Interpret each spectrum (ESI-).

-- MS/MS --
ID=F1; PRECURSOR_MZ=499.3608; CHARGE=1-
m/z 97.064 | int 753; m/z 125.095 | int 10000 | ann C8H13O-; m/z 158.976 | int 595; m/z 169.084 | int 476; m/z 187.096 | int 4548 | ann C9H15O4-; m/z 226.964 | int 1043; m/z 229.161 | int 675; m/z 243.121 | int 3750 | ann C12H19O5-; m/z 255.231 | int 8267 | ann C16H31O2-; m/z 261.132 | int 5137 | ann C12H21O6-;
m/z 269.209 | int 673 | ann C16H29O3-; m/z 294.885 | int 843; m/z 499.362 | int 3835 | ann precursor
Annotation: Composition C28H51O7-; not identified further. Class: Glycerolipids. Estimated probability 1.00. Retention time: 814 s. Energy setting: 25.

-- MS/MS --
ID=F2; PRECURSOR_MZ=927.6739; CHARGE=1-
m/z 112.984 | int 10000 | ann C2H2NaO4-; m/z 799.664 | int 1715
Annotation: Composition C49H97N2NaO10P-; not identified further. Another ion of the same compound would help confirm this. Estimated probability 0.90. Retention time: 819 s. Energy setting: 25.

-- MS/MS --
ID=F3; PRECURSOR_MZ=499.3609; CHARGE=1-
m/z 97.064 | int 756 | ann C6H9O-; m/z 98.941 | int 541; m/z 125.095 | int 9858; m/z 126.904 | int 752; m/z 132.108 | int 593; m/z 158.977 | int 1097; m/z 174.954 | int 1140; m/z 187.095 | int 5146 | ann C9H15O4-; m/z 229.158 | int 861 | ann C16H21O-; m/z 243.123 | int 4392 | ann C12H19O5-;
m/z 250.894 | int 876; m/z 255.231 | int 10000 | ann C16H31O2-; m/z 261.133 | int 4827 | ann C12H21O6-; m/z 273.151 | int 555; m/z 288.879 | int 641; m/z 294.884 | int 1898; m/z 499.362 | int 5078 | ann precursor
Annotation: Composition C28H51O7-; not identified further. Class: Glycerolipids. Estimated probability 1.00. Retention time: 821 s. Energy setting: 25.

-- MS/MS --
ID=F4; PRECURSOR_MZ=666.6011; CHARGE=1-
m/z 112.984 | int 853; m/z 144.925 | int 677; m/z 190.927 | int 1814; m/z 225.841 | int 534; m/z 237.221 | int 729 | ann C16H29O-; m/z 242.943 | int 1166; m/z 303.732 | int 568; m/z 311.093 | int 620; m/z 326.901 | int 817; m/z 338.254 | int 563;
m/z 364.357 | int 732; m/z 465.838 | int 668; m/z 568.932 | int 612; m/z 620.596 | int 10000 | ann C40H78NO3-; m/z 646.655 | int 675
Annotation: Composition C41H80NO5-; not identified further. Class: Sphingolipids. Estimated probability 1.00. Retention time: 822 s. Energy setting: 25.

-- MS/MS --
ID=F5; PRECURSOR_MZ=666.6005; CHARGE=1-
m/z 237.221 | int 473 | ann C16H29O-; m/z 263.236 | int 444 | ann C18H31O-; m/z 338.340 | int 468 | ann C22H44NO-; m/z 364.356 | int 1674 | ann C24H46NO-; m/z 590.586 | int 614; m/z 620.595 | int 10000 | ann C40H78NO3-
Annotation: Composition C41H80NO5-; not identified further. Class: Sphingolipids. Estimated probability 1.00. Retention time: 829 s. Energy setting: 25.

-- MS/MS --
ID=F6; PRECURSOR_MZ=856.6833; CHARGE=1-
m/z 89.023 | int 3599 | ann C3H5O3-; m/z 101.023 | int 4521 | ann C4H5O3-; m/z 112.984 | int 2998; m/z 119.033 | int 2347 | ann C4H7O4-; m/z 120.994 | int 2026; m/z 184.826 | int 2549; m/z 648.627 | int 9072 | ann C42H82NO3-; m/z 810.676 | int 10000 | ann C48H92NO8-
Annotation: Composition C49H94NO10-; not identified further. Estimated probability 0.99. Retention time: 840 s. Energy setting: 25.

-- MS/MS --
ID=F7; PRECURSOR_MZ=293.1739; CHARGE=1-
m/z 89.023 | int 918 | ann C3H5O3-; m/z 113.902 | int 533; m/z 126.903 | int 1181; m/z 144.881 | int 684; m/z 156.962 | int 550; m/z 157.010 | int 1328; m/z 220.145 | int 1860 | ann C14H20O2-•; m/z 221.153 | int 7295 | ann C14H21O2-; m/z 224.932 | int 578; m/z 236.079 | int 840;
m/z 236.104 | int 10000 | ann C13H16O4-•; m/z 246.922 | int 452; m/z 289.023 | int 494; m/z 293.175 | int 5249 | ann precursor
Annotation: C17H25O4-; most likely C17H26O4 as [M-H]-. No structure assigned. Estimated probability 0.95. Retention time: 847 s. Energy setting: 25.
Chance of each structure for C17H26O4 [M-H]-: CC(C)(C)C1=CC(O)(CCC(=O)O)C=C(C(C)(C)C)C1=O, p=35% | CCOC(=O)C1=CC(O)(C(C)(C)C)C(=O)C(C(C)(C)C)=C1, p=4% | (3,5-ditert-butyl-4-hydroxyphenyl) 3-hydroxypropanoate, CC(C)(C)c1cc(OC(=O)CCO)cc(C(C)(C)C)c1O, p=4% | something else, p=57%

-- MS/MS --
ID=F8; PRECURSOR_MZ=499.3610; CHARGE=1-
m/z 104.885 | int 485; m/z 125.095 | int 10000 | ann C8H13O-; m/z 158.977 | int 1060; m/z 174.956 | int 601; m/z 187.096 | int 4756 | ann C9H15O4-; m/z 226.963 | int 883; m/z 243.122 | int 5225 | ann C12H19O5-; m/z 250.896 | int 954; m/z 255.231 | int 8975 | ann C16H31O2-; m/z 261.132 | int 4998 | ann C12H21O6-;
m/z 294.885 | int 2137; m/z 499.362 | int 4985 | ann precursor
Annotation: Composition C28H51O7-; not identified further. Class: Glycerolipids. Estimated probability 1.00. Retention time: 851 s. Energy setting: 25.

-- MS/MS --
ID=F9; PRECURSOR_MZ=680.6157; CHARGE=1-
m/z 263.236 | int 455 | ann C18H31O-; m/z 378.373 | int 1785; m/z 604.596 | int 584; m/z 634.611 | int 10000 | ann C41H80NO3-
Annotation: Composition C42H82NO5-; not identified further. Class: Sphingolipids. Estimated probability 1.00. Retention time: 859 s. Energy setting: 25.

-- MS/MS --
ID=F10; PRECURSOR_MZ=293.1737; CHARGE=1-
m/z 86.099 | int 556; m/z 89.023 | int 1428; m/z 126.903 | int 1996; m/z 156.894 | int 730; m/z 157.010 | int 1136; m/z 220.145 | int 1887 | ann C14H20O2-•; m/z 221.153 | int 5562 | ann C14H21O2-; m/z 236.103 | int 10000 | ann C13H16O4-•; m/z 293.175 | int 4390 | ann precursor
Annotation: C17H25O4-; most likely C17H26O4 as [M-H]-. No structure assigned. Estimated probability 0.96. Retention time: 876 s. Energy setting: 25.
Chance of each structure for C17H26O4 [M-H]-: CC(C)(C)C1=CC(O)(CCC(=O)O)C=C(C(C)(C)C)C1=O, p=36% | CCOC(=O)C1=CC(O)(C(C)(C)C)C(=O)C(C(C)(C)C)=C1, p=4% | (3,5-ditert-butyl-4-hydroxyphenyl) 3-hydroxypropanoate, CC(C)(C)c1cc(OC(=O)CCO)cc(C(C)(C)C)c1O, p=4% | something else, p=56%

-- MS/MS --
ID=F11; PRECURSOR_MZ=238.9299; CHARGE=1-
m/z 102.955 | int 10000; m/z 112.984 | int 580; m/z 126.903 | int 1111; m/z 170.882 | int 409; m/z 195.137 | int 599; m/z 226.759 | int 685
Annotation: No confident match or formula. Retention time: 879 s. Energy setting: 25.

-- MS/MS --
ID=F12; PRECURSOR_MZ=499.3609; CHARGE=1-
m/z 81.025 | int 486; m/z 97.064 | int 529 | ann C6H9O-; m/z 125.095 | int 9321 | ann C8H13O-; m/z 126.903 | int 853; m/z 136.982 | int 451; m/z 158.976 | int 816; m/z 168.042 | int 588; m/z 174.954 | int 786; m/z 187.096 | int 5405 | ann C9H15O4-; m/z 226.964 | int 698;
m/z 228.826 | int 966; m/z 243.122 | int 4390 | ann C12H19O5-; m/z 255.231 | int 10000 | ann C16H31O2-; m/z 261.132 | int 5928 | ann C12H21O6-; m/z 269.211 | int 522; m/z 294.885 | int 1619; m/z 402.400 | int 535; m/z 499.362 | int 6504 | ann precursor
Annotation: Composition C28H51O7-; not identified further. Class: Glycerolipids. Estimated probability 1.00. Retention time: 885 s. Energy setting: 25.

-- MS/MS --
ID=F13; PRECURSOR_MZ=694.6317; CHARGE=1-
m/z 237.220 | int 431 | ann C16H29O-; m/z 263.238 | int 660; m/z 366.371 | int 459 | ann C24H48NO-; m/z 392.388 | int 1781 | ann C26H50NO-; m/z 616.599 | int 407 | ann C41H78NO2-; m/z 618.612 | int 482; m/z 648.626 | int 10000 | ann C42H82NO3-
Annotation: Composition C43H84NO5-; not identified further. Class: Sphingolipids. Estimated probability 1.00. Retention time: 887 s. Energy setting: 25.

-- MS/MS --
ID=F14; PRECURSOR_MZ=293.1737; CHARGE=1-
m/z 89.023 | int 1186 | ann C3H5O3-; m/z 126.903 | int 1805; m/z 156.893 | int 616; m/z 157.010 | int 1355; m/z 220.144 | int 2145 | ann C14H20O2-•; m/z 221.153 | int 7705 | ann C14H21O2-; m/z 227.118 | int 1433; m/z 236.103 | int 10000 | ann C13H16O4-•; m/z 288.020 | int 712; m/z 293.175 | int 5518 | ann precursor
Annotation: C17H25O4-; most likely C17H26O4 as [M-H]-. No structure assigned. Estimated probability 0.95. Retention time: 897 s. Energy setting: 25.
Chance of each structure for C17H26O4 [M-H]-: CC(C)(C)C1=CC(O)(CCC(=O)O)C=C(C(C)(C)C)C1=O, p=36% | CCOC(=O)C1=CC(O)(C(C)(C)C)C(=O)C(C(C)(C)C)=C1, p=4% | (3,5-ditert-butyl-4-hydroxyphenyl) 3-hydroxypropanoate, CC(C)(C)c1cc(OC(=O)CCO)cc(C(C)(C)C)c1O, p=4% | something else, p=56%

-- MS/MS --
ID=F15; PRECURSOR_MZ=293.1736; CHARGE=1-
m/z 89.023 | int 753; m/z 124.834 | int 626; m/z 126.903 | int 2223; m/z 156.996 | int 636; m/z 157.010 | int 1176; m/z 193.159 | int 623 | ann C13H21O-; m/z 197.202 | int 626; m/z 220.145 | int 1753 | ann C14H20O2-•; m/z 221.153 | int 7944 | ann C14H21O2-; m/z 236.103 | int 10000 | ann C13H16O4-•;
m/z 246.274 | int 778; m/z 293.175 | int 5508 | ann precursor
Annotation: C17H25O4-; most likely C17H26O4 as [M-H]-. No structure assigned. Estimated probability 0.95. Retention time: 905 s. Energy setting: 25.
Chance of each structure for C17H26O4 [M-H]-: CC(C)(C)C1=CC(O)(CCC(=O)O)C=C(C(C)(C)C)C1=O, p=35% | CCOC(=O)C1=CC(O)(C(C)(C)C)C(=O)C(C(C)(C)C)=C1, p=4% | (3,5-ditert-butyl-4-hydroxyphenyl) 3-hydroxypropanoate, CC(C)(C)c1cc(OC(=O)CCO)cc(C(C)(C)C)c1O, p=4% | something else, p=57%

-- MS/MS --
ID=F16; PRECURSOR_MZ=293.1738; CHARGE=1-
m/z 89.022 | int 992; m/z 126.903 | int 1797; m/z 156.894 | int 761; m/z 157.010 | int 875; m/z 220.145 | int 1802 | ann C14H20O2-•; m/z 221.153 | int 7310 | ann C14H21O2-; m/z 236.103 | int 10000 | ann C13H16O4-•; m/z 249.184 | int 690 | ann C16H25O2-; m/z 293.174 | int 4998 | ann precursor
Annotation: C17H25O4-; most likely C17H26O4 as [M-H]-. No structure assigned. Estimated probability 0.96. Retention time: 913 s. Energy setting: 25.
Chance of each structure for C17H26O4 [M-H]-: CC(C)(C)C1=CC(O)(CCC(=O)O)C=C(C(C)(C)C)C1=O, p=36% | CCOC(=O)C1=CC(O)(C(C)(C)C)C(=O)C(C(C)(C)C)=C1, p=4% | (3,5-ditert-butyl-4-hydroxyphenyl) 3-hydroxypropanoate, CC(C)(C)c1cc(OC(=O)CCO)cc(C(C)(C)C)c1O, p=4% | something else, p=56%

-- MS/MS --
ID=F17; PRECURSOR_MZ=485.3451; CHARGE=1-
m/z 111.080 | int 9390; m/z 164.977 | int 1232; m/z 173.080 | int 5347 | ann C8H13O4-; m/z 229.107 | int 5195 | ann C11H17O5-; m/z 231.006 | int 1248; m/z 247.117 | int 4460 | ann C11H19O6-; m/z 255.231 | int 10000 | ann C16H31O2-; m/z 335.254 | int 1259; m/z 485.344 | int 4795 | ann precursor
Annotation: Composition C27H49O7-; not identified further. Class: Glycerolipids. Estimated probability 0.99. Retention time: 920 s. Energy setting: 25.

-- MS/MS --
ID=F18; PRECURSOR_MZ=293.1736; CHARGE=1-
m/z 193.158 | int 478 | ann C13H21O-; m/z 220.146 | int 1532 | ann C14H20O2-•; m/z 221.153 | int 6948 | ann C14H21O2-; m/z 236.104 | int 10000 | ann C13H16O4-•; m/z 293.176 | int 4590 | ann precursor
Annotation: C17H25O4-; most likely C17H26O4 as [M-H]-. No structure assigned. Estimated probability 0.98. Retention time: 923 s. Energy setting: 25.
Chance of each structure for C17H26O4 [M-H]-: CC(C)(C)C1=CC(O)(CCC(=O)O)C=C(C(C)(C)C)C1=O, p=37% | CCOC(=O)C1=CC(O)(C(C)(C)C)C(=O)C(C(C)(C)C)=C1, p=4% | (3,5-ditert-butyl-4-hydroxyphenyl) 3-hydroxypropanoate, CC(C)(C)c1cc(OC(=O)CCO)cc(C(C)(C)C)c1O, p=4% | something else, p=55%

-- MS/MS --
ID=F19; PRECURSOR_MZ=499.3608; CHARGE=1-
m/z 125.095 | int 8589 | ann C8H13O-; m/z 126.903 | int 868; m/z 187.096 | int 4292 | ann C9H15O4-; m/z 243.121 | int 5015 | ann C12H19O5-; m/z 255.231 | int 10000 | ann C16H31O2-; m/z 257.217 | int 498; m/z 261.133 | int 4683 | ann C12H21O6-; m/z 471.342 | int 679; m/z 499.362 | int 4131 | ann precursor
Annotation: Composition C28H51O7-; not identified further. Class: Glycerolipids. Estimated probability 1.00. Retention time: 927 s. Energy setting: 25.

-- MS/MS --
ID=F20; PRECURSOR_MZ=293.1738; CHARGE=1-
m/z 89.022 | int 443; m/z 126.903 | int 554; m/z 220.145 | int 1938 | ann C14H20O2-•; m/z 221.153 | int 7168 | ann C14H21O2-; m/z 236.103 | int 10000 | ann C13H16O4-•; m/z 293.176 | int 4663 | ann precursor
Annotation: Composition C17H25O4-; not identified further. Estimated probability 1.00. Retention time: 930 s. Energy setting: 25.

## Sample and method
Organism or sample type: Mus musculus
MS platform: Thermo Q Exactive Plus Orbitrap
Material: liver
Treatment: high-fat diet
Time: 16 weeks
Genotype: wild type
Method: negative mode, reversed phase C18
Sample: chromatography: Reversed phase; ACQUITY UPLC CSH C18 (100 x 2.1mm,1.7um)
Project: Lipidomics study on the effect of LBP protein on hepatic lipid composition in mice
